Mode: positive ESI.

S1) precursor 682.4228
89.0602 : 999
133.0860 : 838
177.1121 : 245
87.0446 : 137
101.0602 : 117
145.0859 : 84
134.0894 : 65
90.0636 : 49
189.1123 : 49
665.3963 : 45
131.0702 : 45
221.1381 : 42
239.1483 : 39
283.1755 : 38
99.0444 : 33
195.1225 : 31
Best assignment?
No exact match. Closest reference: HO-PEG14-OH, OCCOCCOCCOCCOCCOCCOCCOCCOCCOCCOCCOCCOCCOCCO ([M+NH4]+ 652.4114), shifted by +30.0106 (+CH2O). Likely C29H60O16, observed as [M+NH4]+. The formula is firmer than the structure. It comes off at 2.5 min.

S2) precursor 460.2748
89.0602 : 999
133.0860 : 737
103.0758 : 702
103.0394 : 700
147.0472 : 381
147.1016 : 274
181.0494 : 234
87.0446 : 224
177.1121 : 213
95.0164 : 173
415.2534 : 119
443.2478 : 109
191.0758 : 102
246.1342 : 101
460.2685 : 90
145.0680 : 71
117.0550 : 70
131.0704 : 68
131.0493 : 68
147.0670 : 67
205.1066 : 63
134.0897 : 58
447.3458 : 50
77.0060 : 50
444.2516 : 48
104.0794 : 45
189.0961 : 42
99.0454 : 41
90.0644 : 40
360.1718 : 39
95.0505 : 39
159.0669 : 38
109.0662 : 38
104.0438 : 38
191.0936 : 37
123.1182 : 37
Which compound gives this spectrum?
Likely formula C19H38O11 ([M+NH4]+, ion C19H42NO11+). Likely class: Carboxylic acids and derivatives. It comes off at 2.5 min.
Candidates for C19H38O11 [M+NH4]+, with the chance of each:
  O=C(O)CCOCCOCCOCCOCCOCCOCCOCCOCCO (11%)
  COC(=O)COCCOCCOCCOCCOCCOCCOCCOCCO (9%)
  something else (80%)

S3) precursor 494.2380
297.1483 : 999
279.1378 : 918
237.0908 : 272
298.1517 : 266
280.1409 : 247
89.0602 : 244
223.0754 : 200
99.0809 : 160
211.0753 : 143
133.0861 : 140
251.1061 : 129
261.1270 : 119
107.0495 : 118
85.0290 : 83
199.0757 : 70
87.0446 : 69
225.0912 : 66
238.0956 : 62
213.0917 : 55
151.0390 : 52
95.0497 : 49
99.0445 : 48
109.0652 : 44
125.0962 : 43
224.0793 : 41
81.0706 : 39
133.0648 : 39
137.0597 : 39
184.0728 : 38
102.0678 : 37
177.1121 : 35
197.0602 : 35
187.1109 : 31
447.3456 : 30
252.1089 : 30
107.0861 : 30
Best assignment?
Likely formula C25H32O9 ([M+NH4]+, ion C25H36NO9+). It comes off at 3.0 min.

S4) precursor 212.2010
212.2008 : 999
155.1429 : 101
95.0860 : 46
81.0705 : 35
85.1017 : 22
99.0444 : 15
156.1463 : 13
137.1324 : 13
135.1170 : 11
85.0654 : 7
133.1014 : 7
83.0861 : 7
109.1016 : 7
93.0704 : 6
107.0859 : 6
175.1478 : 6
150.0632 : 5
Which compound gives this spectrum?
The ion is C13H26NO+. It comes off at 3.7 min.

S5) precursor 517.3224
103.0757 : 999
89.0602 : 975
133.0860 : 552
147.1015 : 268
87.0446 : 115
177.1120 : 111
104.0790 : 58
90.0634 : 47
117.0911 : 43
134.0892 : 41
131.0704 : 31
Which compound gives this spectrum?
The ion is C23H49O12+. Likely class: Organooxygen compounds. It comes off at 2.6 min.

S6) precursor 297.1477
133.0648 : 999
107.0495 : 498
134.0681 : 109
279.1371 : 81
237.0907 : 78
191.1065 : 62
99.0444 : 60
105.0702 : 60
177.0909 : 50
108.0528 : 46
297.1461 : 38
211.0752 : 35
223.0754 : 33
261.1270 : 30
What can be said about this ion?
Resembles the [M+H-H2O]+ spectrum of Enterolactone (O=C1OCC(Cc2cccc(O)c2)C1Cc1cccc(O)c1, m/z 281.1172); the precursor differs by +CH4. Ion formula C19H21O3+. The formula is firmer than the structure. It comes off at 2.9 min.

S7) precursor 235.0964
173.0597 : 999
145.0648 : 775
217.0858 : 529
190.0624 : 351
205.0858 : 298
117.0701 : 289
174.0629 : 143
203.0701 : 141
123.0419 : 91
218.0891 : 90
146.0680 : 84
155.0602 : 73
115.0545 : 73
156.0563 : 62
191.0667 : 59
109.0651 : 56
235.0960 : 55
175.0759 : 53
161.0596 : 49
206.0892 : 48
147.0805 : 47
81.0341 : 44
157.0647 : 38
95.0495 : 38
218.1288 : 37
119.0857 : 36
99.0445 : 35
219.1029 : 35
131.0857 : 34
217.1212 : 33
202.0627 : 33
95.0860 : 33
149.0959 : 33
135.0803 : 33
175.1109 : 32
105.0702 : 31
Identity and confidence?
The ion is C13H15O4+. It comes off at 2.7 min.

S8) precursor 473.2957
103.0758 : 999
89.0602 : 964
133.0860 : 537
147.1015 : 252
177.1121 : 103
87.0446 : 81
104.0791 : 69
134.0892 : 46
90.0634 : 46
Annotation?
The ion is C21H45O11+. Likely class: Organooxygen compounds. It comes off at 2.5 min.

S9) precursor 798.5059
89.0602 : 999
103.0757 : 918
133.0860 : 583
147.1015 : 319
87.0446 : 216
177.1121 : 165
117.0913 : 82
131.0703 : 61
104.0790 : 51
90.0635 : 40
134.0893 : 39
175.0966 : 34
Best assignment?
Likely formula C35H72O18 ([M+NH4]+, ion C35H76NO18+). Likely class: Organooxygen compounds. It comes off at 2.9 min.
Candidates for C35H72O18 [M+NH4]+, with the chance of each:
  COCCOCCOCCOCCOCCOCCOCCOCCOCCOCCOCCOCCOCCOCCOCCOCCOCCO (45%)
  COCCOCCOCCOCCOCC(COCCOCCOCCOCCOC)(COCCOCCOCCOCCOC)COCC(O)CO (4%)
  something else (51%)

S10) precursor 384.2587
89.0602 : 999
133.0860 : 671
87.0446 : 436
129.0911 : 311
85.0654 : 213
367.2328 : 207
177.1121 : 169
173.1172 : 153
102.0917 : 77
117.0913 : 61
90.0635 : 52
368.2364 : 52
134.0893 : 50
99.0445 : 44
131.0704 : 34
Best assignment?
Likely formula C17H34O8 ([M+NH4]+, ion C17H38NO8+). It comes off at 2.7 min.
Candidates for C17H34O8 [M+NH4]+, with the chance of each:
  C=CCOCCOCCOCCOCCOCCOCCOCCO (25%)
  1,4,7,10,13,16,19,22-octaoxacyclopentacosane, C1COCCOCCOCCOCCOCCOCCOCCOC1 (5%)
  something else (70%)

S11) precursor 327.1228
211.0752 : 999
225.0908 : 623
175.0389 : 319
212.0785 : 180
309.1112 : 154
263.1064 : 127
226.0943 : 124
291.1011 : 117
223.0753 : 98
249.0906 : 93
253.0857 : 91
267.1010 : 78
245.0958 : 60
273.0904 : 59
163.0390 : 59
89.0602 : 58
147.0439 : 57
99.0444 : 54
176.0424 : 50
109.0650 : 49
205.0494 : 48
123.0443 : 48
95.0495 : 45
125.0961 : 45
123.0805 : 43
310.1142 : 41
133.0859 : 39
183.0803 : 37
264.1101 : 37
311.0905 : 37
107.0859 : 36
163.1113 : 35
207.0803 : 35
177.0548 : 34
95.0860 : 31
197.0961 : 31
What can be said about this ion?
The ion is C19H19O5+. It comes off at 2.4 min.

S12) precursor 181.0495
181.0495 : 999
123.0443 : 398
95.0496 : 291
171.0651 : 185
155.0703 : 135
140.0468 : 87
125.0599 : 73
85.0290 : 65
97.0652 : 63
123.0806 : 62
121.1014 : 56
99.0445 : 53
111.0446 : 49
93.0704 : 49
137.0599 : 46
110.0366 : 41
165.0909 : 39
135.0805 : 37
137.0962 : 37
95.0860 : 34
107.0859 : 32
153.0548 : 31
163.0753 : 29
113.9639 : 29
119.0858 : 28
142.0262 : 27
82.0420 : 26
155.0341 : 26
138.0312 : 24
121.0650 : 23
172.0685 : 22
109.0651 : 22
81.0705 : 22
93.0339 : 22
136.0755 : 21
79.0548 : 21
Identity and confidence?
The ion is C9H9O4+. Possibly formed in the source. It comes off at 2.4 min.

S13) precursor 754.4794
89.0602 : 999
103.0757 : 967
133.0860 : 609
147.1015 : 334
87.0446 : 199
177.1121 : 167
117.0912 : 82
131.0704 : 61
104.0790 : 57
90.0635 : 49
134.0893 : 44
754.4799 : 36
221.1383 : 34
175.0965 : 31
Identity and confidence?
Likely formula C33H68O17 ([M+NH4]+, ion C33H72NO17+). Likely class: Organooxygen compounds. It comes off at 2.9 min.
Candidates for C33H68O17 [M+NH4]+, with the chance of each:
  COCCOCCOCCOCCOCCOCCOCCOCCOCCOCCOCCOCCOCCOCCOCCOCCO (48%)
  something else (52%)

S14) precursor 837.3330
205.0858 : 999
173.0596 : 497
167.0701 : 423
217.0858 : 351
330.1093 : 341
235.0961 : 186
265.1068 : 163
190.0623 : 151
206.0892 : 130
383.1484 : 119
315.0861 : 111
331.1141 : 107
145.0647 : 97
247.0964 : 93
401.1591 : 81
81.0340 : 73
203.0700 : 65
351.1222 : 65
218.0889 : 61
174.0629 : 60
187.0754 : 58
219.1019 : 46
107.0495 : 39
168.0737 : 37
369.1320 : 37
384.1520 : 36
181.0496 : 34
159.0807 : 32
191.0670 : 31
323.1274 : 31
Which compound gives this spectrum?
The ion is C44H53O16+. It comes off at 2.7 min.
Candidates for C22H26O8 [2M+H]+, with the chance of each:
  syringaresinol, COc1cc(C2OCC3C(c4cc(OC)c(O)c(OC)c4)OCC23)cc(OC)c1O (30%)
  something else (70%)

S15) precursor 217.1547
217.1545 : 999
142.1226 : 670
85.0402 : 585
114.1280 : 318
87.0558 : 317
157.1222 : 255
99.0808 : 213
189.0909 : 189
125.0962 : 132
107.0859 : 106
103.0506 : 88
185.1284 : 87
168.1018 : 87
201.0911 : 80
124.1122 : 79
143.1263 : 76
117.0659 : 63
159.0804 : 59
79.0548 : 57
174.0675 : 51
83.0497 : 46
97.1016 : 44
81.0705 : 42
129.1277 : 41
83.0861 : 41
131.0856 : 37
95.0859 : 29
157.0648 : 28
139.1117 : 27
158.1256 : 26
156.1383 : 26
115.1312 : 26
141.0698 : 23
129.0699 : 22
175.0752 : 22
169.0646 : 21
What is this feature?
Tentative composition C10H21N2O3+. It comes off at 2.5 min.

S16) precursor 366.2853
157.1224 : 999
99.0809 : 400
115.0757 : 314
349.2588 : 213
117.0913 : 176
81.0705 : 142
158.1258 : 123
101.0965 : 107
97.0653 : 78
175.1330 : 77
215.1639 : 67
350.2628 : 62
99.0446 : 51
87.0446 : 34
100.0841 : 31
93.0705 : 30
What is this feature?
Likely formula C18H36O6 ([M+NH4]+, ion C18H40NO6+). It comes off at 4.2 min.
Candidates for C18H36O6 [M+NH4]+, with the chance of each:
  CC1COC(C)COC(C)COC(C)COC(C)COC(C)CO1 (7%)
  1,5,9,13,17,21-hexaoxacyclotetracosane, C1COCCCOCCCOCCCOCCCOCCCOC1 (4%)
  C=CCOCC(C)OCC(C)OCC(C)OCC(C)OCC(C)O (4%)
  something else (85%)

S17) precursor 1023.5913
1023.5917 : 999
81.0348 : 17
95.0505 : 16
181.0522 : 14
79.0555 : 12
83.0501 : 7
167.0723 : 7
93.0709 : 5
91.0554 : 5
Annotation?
Not annotated. It comes off at 3.2 min.

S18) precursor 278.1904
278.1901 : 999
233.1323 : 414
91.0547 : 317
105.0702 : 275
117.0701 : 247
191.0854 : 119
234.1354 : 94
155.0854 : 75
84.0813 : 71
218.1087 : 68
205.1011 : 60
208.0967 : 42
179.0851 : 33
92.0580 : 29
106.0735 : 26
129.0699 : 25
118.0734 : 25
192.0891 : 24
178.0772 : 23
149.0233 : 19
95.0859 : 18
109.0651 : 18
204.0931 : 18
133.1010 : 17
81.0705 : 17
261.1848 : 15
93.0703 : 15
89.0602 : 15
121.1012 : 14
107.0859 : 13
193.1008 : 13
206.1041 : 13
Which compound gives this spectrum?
The ion is C20H24N+. Likely class: Dibenzocycloheptenes. It comes off at 3.9 min.

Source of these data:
Organism or sample type: Homo sapiens
MS platform: Q Exactive
Preparation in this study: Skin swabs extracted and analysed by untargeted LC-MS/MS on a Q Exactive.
Material: skin swab
Dataset: MS Person Group 2
Tags: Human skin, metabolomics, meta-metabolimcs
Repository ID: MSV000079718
